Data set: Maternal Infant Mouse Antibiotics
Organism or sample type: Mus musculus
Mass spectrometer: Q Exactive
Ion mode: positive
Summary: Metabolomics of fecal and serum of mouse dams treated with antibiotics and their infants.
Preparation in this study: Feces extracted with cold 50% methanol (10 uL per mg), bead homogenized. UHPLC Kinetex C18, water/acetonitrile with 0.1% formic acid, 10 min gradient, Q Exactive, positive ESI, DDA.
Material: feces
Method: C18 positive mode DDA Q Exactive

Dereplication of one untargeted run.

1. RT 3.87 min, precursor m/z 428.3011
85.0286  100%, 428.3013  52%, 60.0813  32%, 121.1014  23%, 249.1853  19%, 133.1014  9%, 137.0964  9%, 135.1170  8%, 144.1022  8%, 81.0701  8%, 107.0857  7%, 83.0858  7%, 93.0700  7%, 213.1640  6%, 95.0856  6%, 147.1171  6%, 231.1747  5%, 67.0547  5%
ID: Fragments are those of a acylcarnitine. Mass fits CAR 16:2;O2, C23H41NO6, as [M+H]+.
Peak assignments: 60.0813 C3H10N+ | 67.0547 C5H7+ | 81.0701 C6H9+ | 83.0858 C6H11+ | 85.0286 C4H5O2+ | 93.0700 C7H9+ | 95.0856 C7H11+ | 107.0857 C8H11+ | 121.1014 C9H13+ | 133.1014 C10H13+ | 135.1170 C10H15+ | 137.0964 C9H13O+ | 144.1022 C7H14NO2+ | 147.1171 C11H15+ | 213.1640 C16H21+ | 231.1747 C16H23O+ | 249.1853 C16H25O2+ | 428.3013 C23H42NO6+ precursor

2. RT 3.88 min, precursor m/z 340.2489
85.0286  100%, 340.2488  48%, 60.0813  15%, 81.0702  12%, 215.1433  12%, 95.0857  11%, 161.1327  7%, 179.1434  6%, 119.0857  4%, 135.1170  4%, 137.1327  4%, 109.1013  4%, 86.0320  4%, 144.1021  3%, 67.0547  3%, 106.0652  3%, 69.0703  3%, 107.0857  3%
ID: Lipid: CAR 12:2 (C19H33NO4, [M+H]+).
Peak assignments: 60.0813 C3H10N+ | 81.0702 C6H9+ | 85.0286 C4H5O2+ | 95.0857 C7H11+ | 109.1013 C8H13+ | 119.0857 C9H11+ | 135.1170 C10H15+ | 137.1327 C10H17+ | 161.1327 C12H17+ | 179.1434 C12H19O+ | 340.2488 C19H34NO4+ precursor

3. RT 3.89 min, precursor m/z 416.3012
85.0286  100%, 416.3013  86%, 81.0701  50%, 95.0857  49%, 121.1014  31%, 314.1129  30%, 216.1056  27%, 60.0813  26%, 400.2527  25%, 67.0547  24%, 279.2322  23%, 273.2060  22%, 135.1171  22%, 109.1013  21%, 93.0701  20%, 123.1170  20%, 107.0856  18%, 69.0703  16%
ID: acylcarnitine; CAR 15:1;O2; C22H41NO6; [M+H]+. Only the carbons, unsaturation and extra oxygens of the chain are known.
Peak assignments: 60.0813 C3H10N+ | 67.0547 C5H7+ | 69.0703 C5H9+ | 81.0701 C6H9+ | 85.0286 C4H5O2+ | 93.0701 C7H9+ | 95.0857 C7H11+ | 107.0856 C8H11+ | 109.1013 C8H13+ | 121.1014 C9H13+ | 123.1170 C9H15+ | 135.1171 C10H15+ | 273.2060 C15H29O4+ | 279.2322 C18H31O2+ | 416.3013 C22H42NO6+ precursor

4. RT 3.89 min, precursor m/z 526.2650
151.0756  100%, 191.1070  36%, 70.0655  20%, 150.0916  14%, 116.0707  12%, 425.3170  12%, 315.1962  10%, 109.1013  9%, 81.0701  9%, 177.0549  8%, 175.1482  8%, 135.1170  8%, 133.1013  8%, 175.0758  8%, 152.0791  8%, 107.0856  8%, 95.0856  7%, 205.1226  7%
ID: Ion formula C26H40NO10+; adduct and structure open.
Peak assignments: 81.0701 C6H9+ | 95.0856 C7H11+ | 107.0856 C8H11+ | 109.1013 C8H13+ | 133.1013 C10H13+ | 135.1170 C10H15+ | 150.0916 C9H12NO+ | 151.0756 C9H11O2+ | 175.0758 C11H11O2+ | 175.1482 C13H19+ | 177.0549 C10H9O3+ | 191.1070 C12H15O2+ | 205.1226 C13H17O2+ | 315.1962 C20H27O3+

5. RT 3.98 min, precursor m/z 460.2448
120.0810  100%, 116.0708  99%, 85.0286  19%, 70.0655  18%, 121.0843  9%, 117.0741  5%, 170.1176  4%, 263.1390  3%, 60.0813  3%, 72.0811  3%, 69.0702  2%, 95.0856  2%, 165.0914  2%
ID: Ion formula C24H34N3O6+; adduct and structure open. Likely class: Carboxylic acids and derivatives.
Peak assignments: 70.0655 C4H8N+ | 85.0286 C4H5O2+ | 116.0708 C5H10NO2+ | 120.0810 C8H10N+ | 170.1176 C9H16NO2+

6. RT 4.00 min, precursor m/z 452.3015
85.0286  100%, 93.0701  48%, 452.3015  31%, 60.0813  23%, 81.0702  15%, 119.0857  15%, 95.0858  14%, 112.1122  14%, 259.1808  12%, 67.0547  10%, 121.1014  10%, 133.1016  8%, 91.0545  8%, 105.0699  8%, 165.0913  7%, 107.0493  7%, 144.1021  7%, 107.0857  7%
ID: Lipid: CAR 18:4;O2 (C25H41NO6, [M+H]+).
Peak assignments: 60.0813 C3H10N+ | 67.0547 C5H7+ | 81.0702 C6H9+ | 85.0286 C4H5O2+ | 91.0545 C7H7+ | 93.0701 C7H9+ | 95.0858 C7H11+ | 105.0699 C8H9+ | 107.0493 C7H7O+ | 107.0857 C8H11+ | 112.1122 C7H14N+ | 119.0857 C9H11+ | 121.1014 C9H13+ | 133.1016 C10H13+ | 144.1021 C7H14NO2+ | 165.0913 C10H13O2+ | 452.3015 C25H42NO6+ precursor

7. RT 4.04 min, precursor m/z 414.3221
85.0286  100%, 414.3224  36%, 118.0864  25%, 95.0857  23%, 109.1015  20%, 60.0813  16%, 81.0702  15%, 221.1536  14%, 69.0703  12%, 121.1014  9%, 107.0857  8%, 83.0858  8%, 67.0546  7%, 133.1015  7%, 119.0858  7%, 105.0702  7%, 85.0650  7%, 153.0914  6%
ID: acylcarnitine; CAR 16:1;O; C23H43NO5; [M+H]+.
Peak assignments: 60.0813 C3H10N+ | 67.0546 C5H7+ | 69.0703 C5H9+ | 81.0702 C6H9+ | 83.0858 C6H11+ | 85.0286 C4H5O2+ | 85.0650 C5H9O+ | 95.0857 C7H11+ | 105.0702 C8H9+ | 107.0857 C8H11+ | 109.1015 C8H13+ | 118.0864 C5H12NO2+ | 119.0858 C9H11+ | 121.1014 C9H13+ | 133.1015 C10H13+ | 153.0914 C9H13O2+ | 221.1536 C14H21O2+ | 414.3224 C23H44NO5+ precursor

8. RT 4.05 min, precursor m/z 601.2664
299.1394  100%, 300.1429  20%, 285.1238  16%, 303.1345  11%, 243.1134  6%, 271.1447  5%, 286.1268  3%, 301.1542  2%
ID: Ion formula C33H37N4O7+; adduct and structure open.
Peak assignments: 243.1134 C14H15N2O2+ | 271.1447 C16H19N2O2+ | 285.1238 C16H17N2O3+ | 299.1394 C17H19N2O3+ | 303.1345 C16H19N2O4+

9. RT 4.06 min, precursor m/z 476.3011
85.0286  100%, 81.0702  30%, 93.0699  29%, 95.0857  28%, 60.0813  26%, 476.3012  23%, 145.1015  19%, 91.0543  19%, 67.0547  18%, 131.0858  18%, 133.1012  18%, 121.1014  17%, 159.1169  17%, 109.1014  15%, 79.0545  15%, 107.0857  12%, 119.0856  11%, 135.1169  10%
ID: Ion formula C27H42NO6+; adduct and structure open. Likely class: Fatty Acyls.
Peak assignments: 60.0813 C3H10N+ | 67.0547 C5H7+ | 79.0545 C6H7+ | 81.0702 C6H9+ | 85.0286 C4H5O2+ | 91.0543 C7H7+ | 93.0699 C7H9+ | 95.0857 C7H11+ | 107.0857 C8H11+ | 109.1014 C8H13+ | 119.0856 C9H11+ | 121.1014 C9H13+ | 131.0858 C10H11+ | 133.1012 C10H13+ | 135.1169 C10H15+ | 145.1015 C11H13+ | 159.1169 C12H15+ | 476.3012 C27H42NO6+ precursor

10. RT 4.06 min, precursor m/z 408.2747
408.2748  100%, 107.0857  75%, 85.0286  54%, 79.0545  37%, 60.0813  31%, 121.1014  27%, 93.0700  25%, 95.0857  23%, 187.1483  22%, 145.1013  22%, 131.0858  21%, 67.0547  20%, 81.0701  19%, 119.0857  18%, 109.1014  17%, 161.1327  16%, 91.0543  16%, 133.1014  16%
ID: [M+H]+ of CAR 16:4;O, C23H37NO5 (rule-based lipid annotation).
Peak assignments: 60.0813 C3H10N+ | 67.0547 C5H7+ | 79.0545 C6H7+ | 81.0701 C6H9+ | 85.0286 C4H5O2+ | 91.0543 C7H7+ | 93.0700 C7H9+ | 95.0857 C7H11+ | 107.0857 C8H11+ | 109.1014 C8H13+ | 119.0857 C9H11+ | 121.1014 C9H13+ | 131.0858 C10H11+ | 133.1014 C10H13+ | 145.1013 C11H13+ | 161.1327 C12H17+ | 187.1483 C14H19+ | 408.2748 C23H38NO5+ precursor

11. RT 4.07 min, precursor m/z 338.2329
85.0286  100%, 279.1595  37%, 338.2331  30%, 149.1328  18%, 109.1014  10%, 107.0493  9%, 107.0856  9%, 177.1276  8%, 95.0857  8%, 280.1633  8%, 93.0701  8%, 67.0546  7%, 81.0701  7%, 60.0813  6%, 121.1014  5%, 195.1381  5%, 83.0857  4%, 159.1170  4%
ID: CAR 12:3, C19H31NO4, [M+H]+; acylcarnitine by its class-specific fragments.
Peak assignments: 60.0813 C3H10N+ | 67.0546 C5H7+ | 81.0701 C6H9+ | 83.0857 C6H11+ | 85.0286 C4H5O2+ | 93.0701 C7H9+ | 95.0857 C7H11+ | 107.0493 C7H7O+ | 107.0856 C8H11+ | 109.1014 C8H13+ | 121.1014 C9H13+ | 149.1328 C11H17+ | 177.1276 C12H17O+ | 195.1381 C12H19O2+ | 279.1595 C16H23O4+ loss of C3H9N | 338.2331 C19H32NO4+ precursor

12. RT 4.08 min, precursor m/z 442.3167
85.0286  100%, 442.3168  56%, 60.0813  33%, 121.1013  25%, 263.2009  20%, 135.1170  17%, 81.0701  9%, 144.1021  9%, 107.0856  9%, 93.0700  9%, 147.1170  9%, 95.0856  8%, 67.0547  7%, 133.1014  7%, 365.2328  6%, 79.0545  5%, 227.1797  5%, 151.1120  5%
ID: [M+H]+ of CAR 17:2;O2, C24H43NO6 (rule-based lipid annotation).
Peak assignments: 60.0813 C3H10N+ | 67.0547 C5H7+ | 79.0545 C6H7+ | 81.0701 C6H9+ | 85.0286 C4H5O2+ | 93.0700 C7H9+ | 95.0856 C7H11+ | 107.0856 C8H11+ | 121.1013 C9H13+ | 133.1014 C10H13+ | 135.1170 C10H15+ | 144.1021 C7H14NO2+ | 147.1170 C11H15+ | 151.1120 C10H15O+ | 227.1797 C17H23+ | 263.2009 C17H27O2+ | 365.2328 C21H33O5+ loss of C3H11NO | 442.3168 C24H44NO6+ precursor

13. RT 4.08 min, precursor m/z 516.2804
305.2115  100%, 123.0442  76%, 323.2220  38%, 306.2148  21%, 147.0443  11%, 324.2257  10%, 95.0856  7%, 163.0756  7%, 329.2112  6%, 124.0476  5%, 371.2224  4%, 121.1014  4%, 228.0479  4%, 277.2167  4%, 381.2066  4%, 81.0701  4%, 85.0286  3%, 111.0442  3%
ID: C25H42NO10+; most likely C25H38O10 as [M+NH4]+. No structure assigned.
Peak assignments: 95.0856 C7H11+ | 121.1014 C9H13+ | 123.0442 C7H7O2+ | 147.0443 C9H7O2+ | 163.0756 C10H11O2+ | 305.2115 C19H29O3+ | 323.2220 C19H31O4+ | 371.2224 C23H31O4+

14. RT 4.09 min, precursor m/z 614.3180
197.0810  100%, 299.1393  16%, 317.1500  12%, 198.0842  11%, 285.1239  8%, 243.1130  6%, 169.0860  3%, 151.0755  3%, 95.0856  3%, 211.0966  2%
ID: Unassigned.

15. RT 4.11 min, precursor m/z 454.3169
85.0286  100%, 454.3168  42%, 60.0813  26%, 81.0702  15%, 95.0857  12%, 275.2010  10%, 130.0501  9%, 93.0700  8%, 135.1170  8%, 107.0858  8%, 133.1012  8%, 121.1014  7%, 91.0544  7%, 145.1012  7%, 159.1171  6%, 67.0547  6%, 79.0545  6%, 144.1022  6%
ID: Level 3: CAR 18:3;O2 | C25H43NO6 | [M+H]+.
Peak assignments: 60.0813 C3H10N+ | 67.0547 C5H7+ | 79.0545 C6H7+ | 81.0702 C6H9+ | 85.0286 C4H5O2+ | 91.0544 C7H7+ | 93.0700 C7H9+ | 95.0857 C7H11+ | 107.0858 C8H11+ | 121.1014 C9H13+ | 130.0501 C5H8NO3+ | 133.1012 C10H13+ | 135.1170 C10H15+ | 144.1022 C7H14NO2+ | 145.1012 C11H13+ | 159.1171 C12H15+ | 275.2010 C18H27O2+ | 454.3168 C25H44NO6+ precursor

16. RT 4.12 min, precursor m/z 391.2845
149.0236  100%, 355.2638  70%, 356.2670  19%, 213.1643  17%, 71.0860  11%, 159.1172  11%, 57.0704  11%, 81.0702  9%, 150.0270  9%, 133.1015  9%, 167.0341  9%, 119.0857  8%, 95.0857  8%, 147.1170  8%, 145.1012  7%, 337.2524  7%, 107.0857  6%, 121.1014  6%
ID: Ion formula C24H39O4+; adduct and structure open.
Peak assignments: 57.0704 C4H9+ | 71.0860 C5H11+ | 81.0702 C6H9+ | 95.0857 C7H11+ | 107.0857 C8H11+ | 119.0857 C9H11+ | 121.1014 C9H13+ | 133.1015 C10H13+ | 145.1012 C11H13+ | 147.1170 C11H15+ | 149.0236 C8H5O3+ | 159.1172 C12H15+ | 167.0341 C8H7O4+ | 213.1643 C16H21+ | 337.2524 C24H33O+ loss of 3 H2O | 355.2638 C24H35O2+ loss of 2 H2O

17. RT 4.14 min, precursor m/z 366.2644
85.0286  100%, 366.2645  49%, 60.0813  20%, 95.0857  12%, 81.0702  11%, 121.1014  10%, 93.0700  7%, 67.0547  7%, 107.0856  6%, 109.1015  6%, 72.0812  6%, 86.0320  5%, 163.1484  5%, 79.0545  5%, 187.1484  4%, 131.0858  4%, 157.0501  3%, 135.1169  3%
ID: Lipid: CAR 14:3 (C21H35NO4, [M+H]+).
Peak assignments: 60.0813 C3H10N+ | 67.0547 C5H7+ | 72.0812 C4H10N+ | 79.0545 C6H7+ | 81.0702 C6H9+ | 85.0286 C4H5O2+ | 93.0700 C7H9+ | 95.0857 C7H11+ | 107.0856 C8H11+ | 109.1015 C8H13+ | 121.1014 C9H13+ | 163.1484 C12H19+ | 187.1484 C14H19+ | 366.2645 C21H36NO4+ precursor

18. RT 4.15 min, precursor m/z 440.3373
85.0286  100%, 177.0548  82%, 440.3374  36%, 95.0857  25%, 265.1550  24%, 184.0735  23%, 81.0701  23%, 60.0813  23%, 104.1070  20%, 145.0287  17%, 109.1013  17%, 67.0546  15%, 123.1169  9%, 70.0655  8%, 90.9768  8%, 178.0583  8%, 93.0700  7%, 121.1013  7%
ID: [M+H]+ of CAR 18:2;O, C25H45NO5 (rule-based lipid annotation).
Peak assignments: 60.0813 C3H10N+ | 67.0546 C5H7+ | 70.0655 C4H8N+ | 81.0701 C6H9+ | 85.0286 C4H5O2+ | 93.0700 C7H9+ | 95.0857 C7H11+ | 104.1070 C5H14NO+ | 109.1013 C8H13+ | 121.1013 C9H13+ | 123.1169 C9H15+ | 145.0287 C9H5O2+ | 177.0548 C10H9O3+ | 184.0735 C9H12O4+• | 440.3374 C25H46NO5+ precursor

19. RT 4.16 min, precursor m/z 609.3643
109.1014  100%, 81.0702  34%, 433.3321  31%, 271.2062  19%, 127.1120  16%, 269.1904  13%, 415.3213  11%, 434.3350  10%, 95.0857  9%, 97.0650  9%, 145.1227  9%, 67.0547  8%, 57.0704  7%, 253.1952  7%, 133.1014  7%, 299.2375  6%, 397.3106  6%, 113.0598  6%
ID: Ion formula C33H53O10+; adduct and structure open.
Peak assignments: 57.0704 C4H9+ | 67.0547 C5H7+ | 81.0702 C6H9+ | 95.0857 C7H11+ | 97.0650 C6H9O+ | 109.1014 C8H13+ | 113.0598 C6H9O2+ | 127.1120 C8H15O+ | 133.1014 C10H13+ | 145.1227 C8H17O2+ | 253.1952 C19H25+ | 269.1904 C19H25O+ | 271.2062 C19H27O+ | 299.2375 C21H31O+ | 397.3106 C27H41O2+ | 415.3213 C27H43O3+ | 433.3321 C27H45O4+

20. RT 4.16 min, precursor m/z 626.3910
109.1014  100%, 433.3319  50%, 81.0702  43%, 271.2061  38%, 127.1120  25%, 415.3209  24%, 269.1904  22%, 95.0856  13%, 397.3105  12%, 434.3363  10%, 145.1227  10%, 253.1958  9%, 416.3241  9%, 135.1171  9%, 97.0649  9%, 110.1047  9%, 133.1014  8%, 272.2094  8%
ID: C33H56NO10+; most likely C33H52O10 as [M+NH4]+. No structure assigned.
Peak assignments: 81.0702 C6H9+ | 95.0856 C7H11+ | 97.0649 C6H9O+ | 109.1014 C8H13+ | 127.1120 C8H15O+ | 133.1014 C10H13+ | 135.1171 C10H15+ | 145.1227 C8H17O2+ | 253.1958 C19H25+ | 269.1904 C19H25O+ | 271.2061 C19H27O+ | 397.3105 C27H41O2+ | 415.3209 C27H43O3+ | 433.3319 C27H45O4+

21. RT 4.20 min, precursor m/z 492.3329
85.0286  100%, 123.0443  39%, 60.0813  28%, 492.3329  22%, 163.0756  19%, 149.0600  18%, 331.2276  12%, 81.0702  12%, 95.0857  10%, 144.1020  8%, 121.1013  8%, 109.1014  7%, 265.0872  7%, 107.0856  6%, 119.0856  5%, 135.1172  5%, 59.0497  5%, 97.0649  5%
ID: C28H46NO6+; most likely C28H45NO6 as [M+H]+. No structure assigned.
Structure candidates for C28H45NO6 [M+H]+, most likely first: C[N+](C)(C)CC(CC(=O)[O-])OC(=O)CCCCCC=CCCCCCCCc1cc(O)cc(O)c1 (in silico): 0.18 | something else: 0.82
Peak assignments: 59.0497 C3H7O+ | 60.0813 C3H10N+ | 81.0702 C6H9+ | 85.0286 C4H5O2+ | 95.0857 C7H11+ | 97.0649 C6H9O+ | 107.0856 C8H11+ | 109.1014 C8H13+ | 119.0856 C9H11+ | 121.1013 C9H13+ | 123.0443 C7H7O2+ | 135.1172 C10H15+ | 144.1020 C7H14NO2+ | 149.0600 C9H9O2+ | 163.0756 C10H11O2+ | 265.0872 C17H13O3+ | 331.2276 C21H31O3+ | 492.3329 C28H46NO6+ precursor

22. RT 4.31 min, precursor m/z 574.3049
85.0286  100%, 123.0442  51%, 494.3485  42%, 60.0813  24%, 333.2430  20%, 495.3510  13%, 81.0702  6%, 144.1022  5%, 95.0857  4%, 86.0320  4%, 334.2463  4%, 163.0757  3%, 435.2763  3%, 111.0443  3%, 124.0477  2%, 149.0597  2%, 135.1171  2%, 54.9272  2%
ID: C28H48NO9S+; most likely C28H47NO9S as [M+H]+. No structure assigned.
Structure candidates for C28H47NO9S [M+H]+, most likely first: C[N+](C)(C)CC(CC(=O)[O-])OC(=O)CCCCCCCCCCCCCCc1cc(O)cc(OS(=O)(=O)O)c1 (in silico): 0.22 | something else: 0.78
Peak assignments: 60.0813 C3H10N+ | 81.0702 C6H9+ | 85.0286 C4H5O2+ | 95.0857 C7H11+ | 123.0442 C7H7O2+ | 144.1022 C7H14NO2+ | 333.2430 C21H33O3+ | 494.3485 C28H48NO6+ loss of SO3

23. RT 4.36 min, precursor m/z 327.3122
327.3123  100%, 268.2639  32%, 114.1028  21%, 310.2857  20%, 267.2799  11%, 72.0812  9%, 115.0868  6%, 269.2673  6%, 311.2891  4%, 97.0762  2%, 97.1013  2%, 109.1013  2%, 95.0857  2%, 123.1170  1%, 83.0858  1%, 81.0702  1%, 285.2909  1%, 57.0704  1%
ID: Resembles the [M+H]+ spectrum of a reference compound (CCCCCCCCCCCCCCC(=O)NCCCCN=C(N)N, m/z 355.3431); the precursor differs by -C2H4. Formula C18H38N4O, [M+H]+. Most simply C2H4 fewer (chain two carbons shorter), position undetermined. The link is tentative.
Peak assignments: 57.0704 C4H9+ | 72.0812 C4H10N+ | 81.0702 C6H9+ | 83.0858 C6H11+ | 95.0857 C7H11+ | 97.0762 C5H9N2+ | 109.1013 C8H13+ | 114.1028 C5H12N3+ | 115.0868 C5H11N2O+ | 123.1170 C9H15+ | 267.2799 C17H35N2+ loss of CH4N2O | 268.2639 C17H34NO+ loss of CH5N3 | 285.2909 C17H37N2O+ loss of CH2N2 | 310.2857 C18H36N3O+ loss of NH3 | 327.3123 C18H39N4O+ precursor

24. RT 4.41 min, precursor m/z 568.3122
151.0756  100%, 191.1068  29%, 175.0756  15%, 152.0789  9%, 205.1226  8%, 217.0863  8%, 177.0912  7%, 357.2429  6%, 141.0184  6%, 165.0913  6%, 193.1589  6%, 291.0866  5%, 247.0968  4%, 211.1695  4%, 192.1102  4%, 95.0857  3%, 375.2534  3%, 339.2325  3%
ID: C29H46NO10+; most likely C29H42O10 as [M+NH4]+. No structure assigned.
Peak assignments: 141.0184 C6H5O4+ | 151.0756 C9H11O2+ | 165.0913 C10H13O2+ | 175.0756 C11H11O2+ | 177.0912 C11H13O2+ | 191.1068 C12H15O2+ | 193.1589 C13H21O+ | 205.1226 C13H17O2+ | 211.1695 C13H23O2+ | 217.0863 C13H13O3+ | 247.0968 C14H15O4+ | 291.0866 C15H15O6+ | 357.2429 C23H33O3+

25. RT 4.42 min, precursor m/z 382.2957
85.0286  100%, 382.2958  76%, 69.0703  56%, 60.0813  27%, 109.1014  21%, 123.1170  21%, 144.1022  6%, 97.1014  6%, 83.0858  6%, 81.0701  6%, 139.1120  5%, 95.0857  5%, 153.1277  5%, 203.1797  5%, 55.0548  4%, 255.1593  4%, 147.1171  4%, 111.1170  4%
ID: Level 3: related to CAR 18:2, with -C3H6 (-42.0470 Da). Ion C22H40NO4+, neutral C22H39NO4. Likely change: C3H6 fewer (shorter chain). Treat the relationship as a lead only.
Peak assignments: 55.0548 C4H7+ | 60.0813 C3H10N+ | 69.0703 C5H9+ | 81.0701 C6H9+ | 83.0858 C6H11+ | 85.0286 C4H5O2+ | 95.0857 C7H11+ | 97.1014 C7H13+ | 109.1014 C8H13+ | 111.1170 C8H15+ | 123.1170 C9H15+ | 144.1022 C7H14NO2+ | 147.1171 C11H15+ | 203.1797 C15H23+ | 382.2958 C22H40NO4+ precursor

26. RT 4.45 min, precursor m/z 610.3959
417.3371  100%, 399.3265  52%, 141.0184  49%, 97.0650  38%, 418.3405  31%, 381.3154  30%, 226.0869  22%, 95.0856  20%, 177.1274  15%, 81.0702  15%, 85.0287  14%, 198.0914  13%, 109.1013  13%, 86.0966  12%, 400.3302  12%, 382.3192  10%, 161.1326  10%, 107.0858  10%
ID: Ion formula C33H56NO9+; adduct and structure open.
Peak assignments: 81.0702 C6H9+ | 85.0287 C4H5O2+ | 95.0856 C7H11+ | 97.0650 C6H9O+ | 107.0858 C8H11+ | 109.1013 C8H13+ | 141.0184 C6H5O4+ | 161.1326 C12H17+ | 177.1274 C12H17O+ | 198.0914 C13H12NO+ | 226.0869 C14H12NO2+ | 381.3154 C27H41O+ | 399.3265 C27H43O2+ | 417.3371 C27H45O3+

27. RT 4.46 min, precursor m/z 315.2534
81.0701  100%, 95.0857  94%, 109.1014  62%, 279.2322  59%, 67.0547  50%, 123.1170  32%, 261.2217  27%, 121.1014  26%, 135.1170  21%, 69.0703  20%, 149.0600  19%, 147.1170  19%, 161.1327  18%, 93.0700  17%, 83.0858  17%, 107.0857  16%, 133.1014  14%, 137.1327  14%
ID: C18H35O4+; most likely C18H34O4 as [M+H]+. No structure assigned.
Structure candidates for C18H34O4 [M+H]+, most likely first: 18-hydroxy-(9,10)-epoxy-octadecanoate, O=C(O)CCCCCCCC1OC1CCCCCCCCO: 0.10 | something else: 0.90
Peak assignments: 67.0547 C5H7+ | 69.0703 C5H9+ | 81.0701 C6H9+ | 83.0858 C6H11+ | 93.0700 C7H9+ | 95.0857 C7H11+ | 107.0857 C8H11+ | 109.1014 C8H13+ | 121.1014 C9H13+ | 123.1170 C9H15+ | 133.1014 C10H13+ | 135.1170 C10H15+ | 137.1327 C10H17+ | 147.1170 C11H15+ | 161.1327 C12H17+ | 261.2217 C18H29O+ loss of 3 H2O | 279.2322 C18H31O2+ loss of 2 H2O

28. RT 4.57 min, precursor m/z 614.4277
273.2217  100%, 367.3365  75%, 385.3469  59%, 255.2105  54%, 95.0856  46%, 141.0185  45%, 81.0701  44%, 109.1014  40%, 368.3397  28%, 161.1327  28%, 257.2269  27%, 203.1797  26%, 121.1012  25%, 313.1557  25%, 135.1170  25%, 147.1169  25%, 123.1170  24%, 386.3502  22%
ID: C33H60NO9+; most likely C33H56O9 as [M+NH4]+. No structure assigned.
Peak assignments: 81.0701 C6H9+ | 95.0856 C7H11+ | 109.1014 C8H13+ | 121.1012 C9H13+ | 123.1170 C9H15+ | 135.1170 C10H15+ | 141.0185 C6H5O4+ | 147.1169 C11H15+ | 161.1327 C12H17+ | 203.1797 C15H23+ | 255.2105 C19H27+ | 257.2269 C19H29+ | 273.2217 C19H29O+ | 385.3469 C27H45O+

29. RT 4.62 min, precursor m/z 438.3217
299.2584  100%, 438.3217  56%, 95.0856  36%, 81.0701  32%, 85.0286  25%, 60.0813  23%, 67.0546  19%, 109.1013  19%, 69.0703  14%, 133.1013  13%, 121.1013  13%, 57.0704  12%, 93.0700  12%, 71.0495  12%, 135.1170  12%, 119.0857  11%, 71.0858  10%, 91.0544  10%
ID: Best ion formula, uncertain: C25H44NO5+.
Peak assignments: 57.0704 C4H9+ | 67.0546 C5H7+ | 69.0703 C5H9+ | 71.0495 C4H7O+ | 71.0858 C5H11+ | 81.0701 C6H9+ | 85.0286 C4H5O2+ | 91.0544 C7H7+ | 93.0700 C7H9+ | 95.0856 C7H11+ | 109.1013 C8H13+ | 119.0857 C9H11+ | 121.1013 C9H13+ | 133.1013 C10H13+ | 135.1170 C10H15+ | 299.2584 C18H35O3+ | 438.3217 C25H44NO5+ precursor
